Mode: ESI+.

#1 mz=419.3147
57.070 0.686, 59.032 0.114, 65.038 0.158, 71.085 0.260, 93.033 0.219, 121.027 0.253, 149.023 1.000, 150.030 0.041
Neutral formula C26H42O4 ([M+H]+); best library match Diisononyl phthalate, SMILES CC(C)CCCCCCOC(=O)c1ccccc1C(=O)OCCCCCCC(C)C. Regioisomers cannot be ruled out by MS2. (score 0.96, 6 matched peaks). Retention 23.7 min.
Assigned peaks: m/z 149.023 C8H5O3+; m/z 93.033 C6H5O+; m/z 71.085 C5H11+; m/z 65.038 C5H5+; m/z 57.070 C4H9+

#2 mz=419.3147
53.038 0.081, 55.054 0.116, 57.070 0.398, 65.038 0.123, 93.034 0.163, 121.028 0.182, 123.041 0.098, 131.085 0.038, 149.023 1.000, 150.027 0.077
Formula C26H42O4, ion [M+H]+. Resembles Diisononyl phthalate (CC(C)CCCCCCOC(=O)c1ccccc1C(=O)OCCCCCCC(C)C) but not peak for peak; possibly an isomer. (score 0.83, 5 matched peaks). Retention 23.8 min.
Assigned peaks: m/z 149.023 C8H5O3+; m/z 121.028 C7H5O2+; m/z 93.034 C6H5O+; m/z 65.038 C5H5+; m/z 57.070 C4H9+

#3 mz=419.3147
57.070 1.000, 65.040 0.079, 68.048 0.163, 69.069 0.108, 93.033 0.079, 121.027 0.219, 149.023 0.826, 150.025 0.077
C26H42O4, seen as [M+H]+. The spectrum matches Diisononyl phthalate, CC(C)CCCCCCOC(=O)c1ccccc1C(=O)OCCCCCCC(C)C (MSI level 2). Stereochemistry is not determined. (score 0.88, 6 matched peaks). Retention 23.9 min.
Assigned peaks: m/z 149.023 C8H5O3+; m/z 93.033 C6H5O+; m/z 57.070 C4H9+

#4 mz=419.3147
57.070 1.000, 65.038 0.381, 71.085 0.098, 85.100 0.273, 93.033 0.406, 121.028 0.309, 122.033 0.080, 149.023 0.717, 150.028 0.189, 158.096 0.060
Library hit: Diisononyl phthalate; C26H42O4; [M+H]+; C(CCCC(C)C)CCOC(=O)c1ccccc1C(=O)OCCCCCCC(C)C. Stereochemistry is not determined. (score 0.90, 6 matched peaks). Retention 23.9 min.
Assigned peaks: m/z 149.023 C8H5O3+; m/z 121.028 C7H5O2+; m/z 93.033 C6H5O+; m/z 65.038 C5H5+; m/z 57.070 C4H9+

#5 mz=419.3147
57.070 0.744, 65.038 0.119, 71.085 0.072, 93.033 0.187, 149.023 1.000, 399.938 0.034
[M+H]+ of Diisononyl phthalate (C26H42O4); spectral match. CC(C)CCCCCCOC(=O)c1ccccc1C(=O)OCCCCCCC(C)C Stereochemistry is not determined. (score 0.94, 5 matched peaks). Retention 24.0 min.
Assigned peaks: m/z 149.023 C8H5O3+; m/z 93.033 C6H5O+; m/z 71.085 C5H11+; m/z 65.038 C5H5+; m/z 57.070 C4H9+

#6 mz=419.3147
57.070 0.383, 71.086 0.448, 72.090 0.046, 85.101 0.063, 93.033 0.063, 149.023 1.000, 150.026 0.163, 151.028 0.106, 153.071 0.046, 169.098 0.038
Neutral formula C26H42O4 ([M+H]+); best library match Diisononyl phthalate, SMILES C(C)(C)CCCCCCOC(=O)c1ccccc1C(=O)OCCCCCCC(C)C. The spectrum does not separate it from Maxacalcitol (C=C1C(=CC=C2CCCC3(C)C2CCC3C(C)OCCC(C)(C)O)CC(O)CC1O). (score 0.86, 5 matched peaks). Retention 24.1 min.
Assigned peaks: m/z 149.023 C8H5O3+; m/z 93.033 C6H5O+; m/z 85.101 C6H13+; m/z 71.086 C5H11+; m/z 57.070 C4H9+

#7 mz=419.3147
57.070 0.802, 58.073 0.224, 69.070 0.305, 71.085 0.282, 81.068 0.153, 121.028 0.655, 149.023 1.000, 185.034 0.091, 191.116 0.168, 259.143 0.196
Tentative: Diisononyl phthalate (C26H42O4, [M+H]+), CC(C)CCCCCCOC(=O)c1ccccc1C(=O)OCCCCCCC(C)C, or a close isomer. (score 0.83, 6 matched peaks). Retention 24.1 min.
Assigned peaks: m/z 149.023 C8H5O3+; m/z 121.028 C7H5O2+; m/z 71.085 C5H11+; m/z 57.070 C4H9+

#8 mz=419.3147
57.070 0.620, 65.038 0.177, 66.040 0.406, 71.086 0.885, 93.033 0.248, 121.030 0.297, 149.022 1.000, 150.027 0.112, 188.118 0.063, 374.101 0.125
[M+H]+, C26H42O4, C(CCCCC(C)C)COC(=O)c1ccccc1C(=O)OCCCCCCC(C)C, Diisononyl phthalate [level 2] Regioisomers cannot be ruled out by MS2. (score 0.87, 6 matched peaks). Retention 24.1 min.
Assigned peaks: m/z 149.022 C8H5O3+; m/z 93.033 C6H5O+; m/z 71.086 C5H11+; m/z 65.038 C5H5+; m/z 57.070 C4H9+

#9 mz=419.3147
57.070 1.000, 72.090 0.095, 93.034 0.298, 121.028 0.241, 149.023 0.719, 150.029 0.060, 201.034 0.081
Neutral formula C26H42O4 ([M+H]+); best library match Diisononyl phthalate, SMILES CC(C)CCCCCCOC(=O)c1ccccc1C(=O)OCCCCCCC(C)C. Isomers are not excluded. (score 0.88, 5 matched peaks). Retention 24.2 min.
Assigned peaks: m/z 149.023 C8H5O3+; m/z 121.028 C7H5O2+; m/z 93.034 C6H5O+; m/z 57.070 C4H9+

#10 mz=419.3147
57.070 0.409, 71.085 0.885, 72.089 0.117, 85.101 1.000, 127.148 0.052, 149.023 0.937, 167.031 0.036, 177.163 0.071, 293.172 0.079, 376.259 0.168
Neutral formula C26H42O4 ([M+H]+); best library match Diisononyl phthalate, SMILES CC(C)CCCCCCOC(=O)c1ccccc1C(=O)OCCCCCCC(C)C. Isomers are not excluded. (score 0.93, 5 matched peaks). Retention 24.2 min.
Assigned peaks: m/z 149.023 C8H5O3+; m/z 85.101 C6H13+; m/z 71.085 C5H11+; m/z 57.070 C4H9+

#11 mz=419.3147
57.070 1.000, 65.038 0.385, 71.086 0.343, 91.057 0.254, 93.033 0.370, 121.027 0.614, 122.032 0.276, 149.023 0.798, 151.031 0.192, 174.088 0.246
Neutral formula C26H42O4 ([M+H]+); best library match Diisononyl phthalate, SMILES CC(C)CCCCCCOC(=O)c1ccccc1C(=O)OCCCCCCC(C)C. Regioisomers cannot be ruled out by MS2. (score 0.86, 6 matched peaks). Retention 24.3 min.
Assigned peaks: m/z 149.023 C8H5O3+; m/z 121.027 C7H5O2+; m/z 93.033 C6H5O+; m/z 71.086 C5H11+; m/z 65.038 C5H5+; m/z 57.070 C4H9+

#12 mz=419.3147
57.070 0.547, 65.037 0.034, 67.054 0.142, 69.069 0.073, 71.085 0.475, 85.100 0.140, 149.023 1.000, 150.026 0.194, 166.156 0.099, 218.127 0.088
[M+H]+ of Diisononyl phthalate (C26H42O4); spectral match. CC(C)CCCCCCOC(=O)c1ccccc1C(=O)OCCCCCCC(C)C A positional isomer or stereoisomer could give the same spectrum. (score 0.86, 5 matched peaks). Retention 24.3 min.
Assigned peaks: m/z 149.023 C8H5O3+; m/z 71.085 C5H11+; m/z 57.070 C4H9+

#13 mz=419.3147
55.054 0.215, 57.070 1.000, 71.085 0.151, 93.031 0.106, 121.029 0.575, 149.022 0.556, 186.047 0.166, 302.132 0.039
Diisononyl phthalate, C26H42O4, [M+H]+, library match (level 2). SMILES c1ccc(C(=O)OCCCCCCC(C)C)c(C(=O)OCCCCCCC(C)C)c1 Isomers are not excluded. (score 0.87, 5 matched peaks). Retention 24.3 min.
Assigned peaks: m/z 149.022 C8H5O3+; m/z 121.029 C7H5O2+; m/z 71.085 C5H11+; m/z 57.070 C4H9+

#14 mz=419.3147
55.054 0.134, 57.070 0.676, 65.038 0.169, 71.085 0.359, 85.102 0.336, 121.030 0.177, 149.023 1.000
Level 2: Diisononyl phthalate | C26H42O4 | [M+H]+ | C(CCCCC(C)C)COC(=O)c1ccccc1C(=O)OCCCCCCC(C)C Alternative with the same formula: Maxacalcitol (C=C1C(=CC=C2CCCC3(C)C2CCC3C(C)OCCC(C)(C)O)CC(O)CC1O). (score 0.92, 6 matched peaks). Retention 24.4 min.
Assigned peaks: m/z 149.023 C8H5O3+; m/z 85.102 C6H13+; m/z 71.085 C5H11+; m/z 65.038 C5H5+; m/z 57.070 C4H9+

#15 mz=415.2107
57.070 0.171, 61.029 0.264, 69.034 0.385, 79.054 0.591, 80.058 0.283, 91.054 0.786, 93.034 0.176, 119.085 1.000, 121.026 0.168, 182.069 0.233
The ion is C24H31O6+. Confidence 0.91. Retention 24.4 min.
Chance of each structure for C24H32O7 [M+H-H2O]+: Schizandrin, COc1cc2c(c(OC)c1OC)-c1c(cc(OC)c(OC)c1OC)CC(C)(O)C(C)C2 (30%); other (70%)
Assigned peaks: m/z 119.085 C9H11+; m/z 93.034 C6H5O+; m/z 91.054 C7H7+; m/z 79.054 C6H7+; m/z 61.029 C2H5O2+; m/z 57.070 C4H9+

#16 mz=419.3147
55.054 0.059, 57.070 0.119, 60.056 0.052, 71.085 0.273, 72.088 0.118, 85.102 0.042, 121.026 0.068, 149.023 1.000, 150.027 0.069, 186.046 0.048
Level 3: C26H42O4 | [M+H]+ | Diisononyl phthalate or isomer | CC(C)CCCCCCOC(=O)c1ccccc1C(=O)OCCCCCCC(C)C Ambiguous: Maxacalcitol (C=C1C(=CC=C2CCCC3(C)C2CCC3C(C)OCCC(C)(C)O)CC(O)CC1O) fits too. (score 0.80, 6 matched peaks). Retention 24.4 min.
Assigned peaks: m/z 149.023 C8H5O3+; m/z 85.102 C6H13+; m/z 71.085 C5H11+; m/z 57.070 C4H9+

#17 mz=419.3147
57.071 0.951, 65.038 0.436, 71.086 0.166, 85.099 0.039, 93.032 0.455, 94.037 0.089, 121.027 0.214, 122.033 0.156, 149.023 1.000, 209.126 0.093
[M+H]+, C26H42O4, CC(C)CCCCCCOC(=O)c1ccccc1C(=O)OCCCCCCC(C)C, Diisononyl phthalate [level 2] Stereochemistry is not determined. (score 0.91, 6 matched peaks). Retention 24.5 min.
Assigned peaks: m/z 149.023 C8H5O3+; m/z 121.027 C7H5O2+; m/z 93.032 C6H5O+; m/z 71.086 C5H11+; m/z 65.038 C5H5+; m/z 57.071 C4H9+

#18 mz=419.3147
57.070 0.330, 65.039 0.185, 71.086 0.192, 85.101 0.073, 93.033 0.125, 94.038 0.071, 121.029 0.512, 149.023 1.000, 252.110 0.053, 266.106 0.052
Neutral formula C26H42O4 ([M+H]+); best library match Diisononyl phthalate, SMILES CC(C)CCCCCCOC(=O)c1ccccc1C(=O)OCCCCCCC(C)C. A positional isomer or stereoisomer could give the same spectrum. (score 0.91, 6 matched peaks). Retention 24.5 min.
Assigned peaks: m/z 149.023 C8H5O3+; m/z 121.029 C7H5O2+; m/z 93.033 C6H5O+; m/z 71.086 C5H11+; m/z 65.039 C5H5+; m/z 57.070 C4H9+

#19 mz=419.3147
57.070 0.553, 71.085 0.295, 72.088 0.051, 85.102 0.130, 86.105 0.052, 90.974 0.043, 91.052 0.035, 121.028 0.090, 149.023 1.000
Diisononyl phthalate, C26H42O4, [M+H]+, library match (level 2). SMILES CC(C)CCCCCCOC(=O)c1ccccc1C(=O)OCCCCCCC(C)C The spectrum does not separate it from Maxacalcitol (C=C1C(=CC=C2CCCC3(C)C2CCC3C(C)OCCC(C)(C)O)CC(O)CC1O). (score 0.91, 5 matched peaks). Retention 24.5 min.
Assigned peaks: m/z 149.023 C8H5O3+; m/z 121.028 C7H5O2+; m/z 85.102 C6H13+; m/z 71.085 C5H11+; m/z 57.070 C4H9+

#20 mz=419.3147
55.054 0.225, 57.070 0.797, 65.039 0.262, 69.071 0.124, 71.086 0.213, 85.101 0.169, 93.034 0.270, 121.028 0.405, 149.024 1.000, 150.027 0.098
[M+H]+ of Diisononyl phthalate (C26H42O4); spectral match. CC(C)CCCCCCOC(=O)c1ccccc1C(=O)OCCCCCCC(C)C Stereochemistry is not determined. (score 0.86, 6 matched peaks). Retention 24.5 min.
Assigned peaks: m/z 149.024 C8H5O3+; m/z 121.028 C7H5O2+; m/z 93.034 C6H5O+; m/z 71.086 C5H11+; m/z 65.039 C5H5+; m/z 57.070 C4H9+

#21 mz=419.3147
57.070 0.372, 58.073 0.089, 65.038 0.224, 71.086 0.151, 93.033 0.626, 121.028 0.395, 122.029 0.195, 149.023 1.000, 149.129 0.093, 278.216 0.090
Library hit: Diisononyl phthalate; C26H42O4; [M+H]+; CC(C)CCCCCCOC(=O)c1ccccc1C(=O)OCCCCCCC(C)C. A positional isomer or stereoisomer could give the same spectrum. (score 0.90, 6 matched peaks). Retention 24.6 min.
Assigned peaks: m/z 149.023 C8H5O3+; m/z 121.028 C7H5O2+; m/z 93.033 C6H5O+; m/z 71.086 C5H11+; m/z 65.038 C5H5+; m/z 57.070 C4H9+

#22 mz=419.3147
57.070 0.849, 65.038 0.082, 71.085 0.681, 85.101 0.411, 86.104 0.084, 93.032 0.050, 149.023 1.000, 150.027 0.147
Diisononyl phthalate, C26H42O4, [M+H]+, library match (level 2). SMILES C(CCCCC(C)C)COC(=O)c1ccccc1C(=O)OCCCCCCC(C)C Alternative with the same formula: Maxacalcitol (C=C1C(=CC=C2CCCC3(C)C2CCC3C(C)OCCC(C)(C)O)CC(O)CC1O). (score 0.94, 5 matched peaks). Retention 24.6 min.
Assigned peaks: m/z 149.023 C8H5O3+; m/z 85.101 C6H13+; m/z 71.085 C5H11+; m/z 65.038 C5H5+; m/z 57.070 C4H9+

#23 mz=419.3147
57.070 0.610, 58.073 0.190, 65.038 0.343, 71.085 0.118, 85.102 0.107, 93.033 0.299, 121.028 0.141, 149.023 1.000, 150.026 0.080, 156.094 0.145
Putatively Diisononyl phthalate (C26H42O4, [M+H]+): CC(C)CCCCCCOC(=O)c1ccccc1C(=O)OCCCCCCC(C)C Isomers are not excluded. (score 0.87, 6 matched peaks). Retention 24.7 min.
Assigned peaks: m/z 149.023 C8H5O3+; m/z 121.028 C7H5O2+; m/z 93.033 C6H5O+; m/z 71.085 C5H11+; m/z 65.038 C5H5+; m/z 57.070 C4H9+

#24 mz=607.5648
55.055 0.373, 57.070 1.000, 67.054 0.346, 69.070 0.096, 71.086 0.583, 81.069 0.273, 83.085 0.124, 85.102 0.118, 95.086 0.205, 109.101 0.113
The ion is C39H75O4+. Confidence 0.96. Retention 24.7 min.
Assigned peaks: m/z 109.101 C8H13+; m/z 95.086 C7H11+; m/z 85.102 C6H13+; m/z 83.085 C6H11+; m/z 81.069 C6H9+; m/z 71.086 C5H11+; m/z 69.070 C5H9+; m/z 67.054 C5H7+; m/z 57.070 C4H9+; m/z 55.055 C4H7+

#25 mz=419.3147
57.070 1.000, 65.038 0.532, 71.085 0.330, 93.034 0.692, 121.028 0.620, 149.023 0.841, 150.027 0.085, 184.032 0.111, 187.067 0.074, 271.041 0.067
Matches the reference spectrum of Diisononyl phthalate. Formula C26H42O4, ion [M+H]+, structure CC(C)CCCCCCOC(=O)c1ccccc1C(=O)OCCCCCCC(C)C. Isomers are not excluded. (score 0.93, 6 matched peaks). Retention 24.7 min.
Assigned peaks: m/z 149.023 C8H5O3+; m/z 121.028 C7H5O2+; m/z 93.034 C6H5O+; m/z 71.085 C5H11+; m/z 65.038 C5H5+; m/z 57.070 C4H9+

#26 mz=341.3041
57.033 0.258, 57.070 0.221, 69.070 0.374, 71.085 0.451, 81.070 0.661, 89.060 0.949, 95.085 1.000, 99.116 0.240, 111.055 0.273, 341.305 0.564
The ion is C21H41O3+. Confidence 1.00. Retention 24.7 min.
Assigned peaks: m/z 341.305 C21H41O3+ precursor; m/z 99.116 C7H15+; m/z 95.085 C7H11+; m/z 81.070 C6H9+; m/z 71.085 C5H11+; m/z 69.070 C5H9+; m/z 57.070 C4H9+; m/z 57.033 C3H5O+

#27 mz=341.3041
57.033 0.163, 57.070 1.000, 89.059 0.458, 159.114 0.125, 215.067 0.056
The ion is C21H41O3+. Confidence 0.99. Retention 24.8 min.
Assigned peaks: m/z 57.070 C4H9+; m/z 57.033 C3H5O+

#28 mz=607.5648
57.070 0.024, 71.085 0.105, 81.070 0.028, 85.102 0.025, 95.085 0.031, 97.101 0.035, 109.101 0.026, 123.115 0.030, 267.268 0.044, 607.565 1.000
Likely formula C39H76O5 ([M+H-H2O]+, ion C39H75O4+). Confidence 0.94. Retention 24.8 min.
Assigned peaks: m/z 607.565 C39H75O4+ precursor; m/z 267.268 C18H35O+; m/z 109.101 C8H13+; m/z 97.101 C7H13+; m/z 95.085 C7H11+; m/z 85.102 C6H13+; m/z 81.070 C6H9+; m/z 71.085 C5H11+; m/z 57.070 C4H9+

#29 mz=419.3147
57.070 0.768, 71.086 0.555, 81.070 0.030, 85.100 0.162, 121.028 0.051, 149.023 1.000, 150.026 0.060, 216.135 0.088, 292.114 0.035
Neutral formula C26H42O4 ([M+H]+); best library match Diisononyl phthalate, SMILES C(CCCC(C)C)CCOC(=O)c1ccccc1C(=O)OCCCCCCC(C)C. Stereochemistry is not determined. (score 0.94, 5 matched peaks). Retention 24.8 min.
Assigned peaks: m/z 149.023 C8H5O3+; m/z 121.028 C7H5O2+; m/z 85.100 C6H13+; m/z 71.086 C5H11+; m/z 57.070 C4H9+

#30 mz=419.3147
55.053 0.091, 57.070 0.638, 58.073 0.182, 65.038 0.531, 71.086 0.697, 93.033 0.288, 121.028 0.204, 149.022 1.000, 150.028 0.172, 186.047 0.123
Putatively Diisononyl phthalate (C26H42O4, [M+H]+): C(=O)(OCCCCCCC(C)C)c1ccccc1C(=O)OCCCCCCC(C)C Stereochemistry is not determined. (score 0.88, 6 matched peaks). Retention 24.8 min.
Assigned peaks: m/z 149.022 C8H5O3+; m/z 121.028 C7H5O2+; m/z 93.033 C6H5O+; m/z 71.086 C5H11+; m/z 65.038 C5H5+; m/z 57.070 C4H9+

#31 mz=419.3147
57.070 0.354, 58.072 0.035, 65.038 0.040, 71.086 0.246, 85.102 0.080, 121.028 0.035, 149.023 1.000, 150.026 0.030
Putatively Diisononyl phthalate (C26H42O4, [M+H]+): CC(C)CCCCCCOC(=O)c1ccccc1C(=O)OCCCCCCC(C)C No standard was run, so an isomer is possible. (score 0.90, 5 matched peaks). Retention 24.8 min.
Assigned peaks: m/z 149.023 C8H5O3+; m/z 85.102 C6H13+; m/z 71.086 C5H11+; m/z 65.038 C5H5+; m/z 57.070 C4H9+

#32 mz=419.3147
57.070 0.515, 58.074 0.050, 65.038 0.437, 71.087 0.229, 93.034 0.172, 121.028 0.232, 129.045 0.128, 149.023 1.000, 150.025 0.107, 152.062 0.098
[M+H]+, C26H42O4, CC(C)CCCCCCOC(=O)c1ccccc1C(=O)OCCCCCCC(C)C, Diisononyl phthalate [level 2] No standard was run, so an isomer is possible. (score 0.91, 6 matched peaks). Retention 24.9 min.
Assigned peaks: m/z 149.023 C8H5O3+; m/z 121.028 C7H5O2+; m/z 93.034 C6H5O+; m/z 65.038 C5H5+; m/z 57.070 C4H9+

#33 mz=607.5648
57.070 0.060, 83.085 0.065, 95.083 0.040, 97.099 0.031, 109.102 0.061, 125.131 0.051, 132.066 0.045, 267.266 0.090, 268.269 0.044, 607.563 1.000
The ion is C39H75O4+. Confidence 0.97. Retention 25.0 min.
Assigned peaks: m/z 607.563 C39H75O4+ precursor; m/z 267.266 C18H35O+; m/z 109.102 C8H13+; m/z 83.085 C6H11+; m/z 57.070 C4H9+

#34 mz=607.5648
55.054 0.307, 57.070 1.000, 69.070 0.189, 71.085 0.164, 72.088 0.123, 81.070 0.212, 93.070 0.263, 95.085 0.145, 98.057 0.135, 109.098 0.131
The ion is C39H75O4+. Confidence 0.96. Retention 25.1 min.
Assigned peaks: m/z 95.085 C7H11+; m/z 93.070 C7H9+; m/z 81.070 C6H9+; m/z 71.085 C5H11+; m/z 69.070 C5H9+; m/z 57.070 C4H9+; m/z 55.054 C4H7+

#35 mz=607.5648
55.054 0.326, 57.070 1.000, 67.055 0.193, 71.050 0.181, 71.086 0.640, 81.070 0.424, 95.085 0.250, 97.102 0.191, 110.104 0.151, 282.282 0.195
The ion is C39H75O4+. Confidence 0.96. Retention 25.1 min.
Assigned peaks: m/z 95.085 C7H11+; m/z 81.070 C6H9+; m/z 71.086 C5H11+; m/z 71.050 C4H7O+; m/z 67.055 C5H7+; m/z 57.070 C4H9+; m/z 55.054 C4H7+

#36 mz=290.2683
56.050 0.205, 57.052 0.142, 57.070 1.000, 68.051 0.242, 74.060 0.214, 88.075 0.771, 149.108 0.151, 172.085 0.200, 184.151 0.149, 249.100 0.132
The ion is C16H36NO3+. Confidence 1.00. Retention 25.3 min.
Assigned peaks: m/z 88.075 C4H10NO+; m/z 74.060 C3H8NO+; m/z 57.070 C4H9+; m/z 56.050 C3H6N+

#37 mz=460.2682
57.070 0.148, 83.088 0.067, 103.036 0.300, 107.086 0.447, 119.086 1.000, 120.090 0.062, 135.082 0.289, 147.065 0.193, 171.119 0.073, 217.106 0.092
The ion is C26H38NO6+. Confidence 0.97. Retention 25.3 min.
Assigned peaks: m/z 217.106 C10H17O5+; m/z 147.065 C6H11O4+; m/z 119.086 C9H11+; m/z 107.086 C8H11+; m/z 57.070 C4H9+

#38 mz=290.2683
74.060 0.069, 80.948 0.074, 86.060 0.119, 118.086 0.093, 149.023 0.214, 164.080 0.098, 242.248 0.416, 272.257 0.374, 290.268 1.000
The ion is C16H36NO3+. Confidence 0.98. Retention 25.3 min.
Chance of each structure for C16H35NO3 [M+H]+: N,N-bis(2-hydroxyethyl)dodecan-1-amine oxide, CCCCCCCCCCCC[N+]([O-])(CCO)CCO (42%); other (58%)
Assigned peaks: m/z 290.268 C16H36NO3+ precursor; m/z 272.257 C16H34NO2+ (loss of H2O); m/z 242.248 C15H32NO+ (loss of CH4O2); m/z 118.086 C5H12NO2+; m/z 86.060 C4H8NO+; m/z 74.060 C3H8NO+

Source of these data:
Organism: Tolypocladium inflatum
MS platform: 6545 Q-TOF LC/MS
Preparation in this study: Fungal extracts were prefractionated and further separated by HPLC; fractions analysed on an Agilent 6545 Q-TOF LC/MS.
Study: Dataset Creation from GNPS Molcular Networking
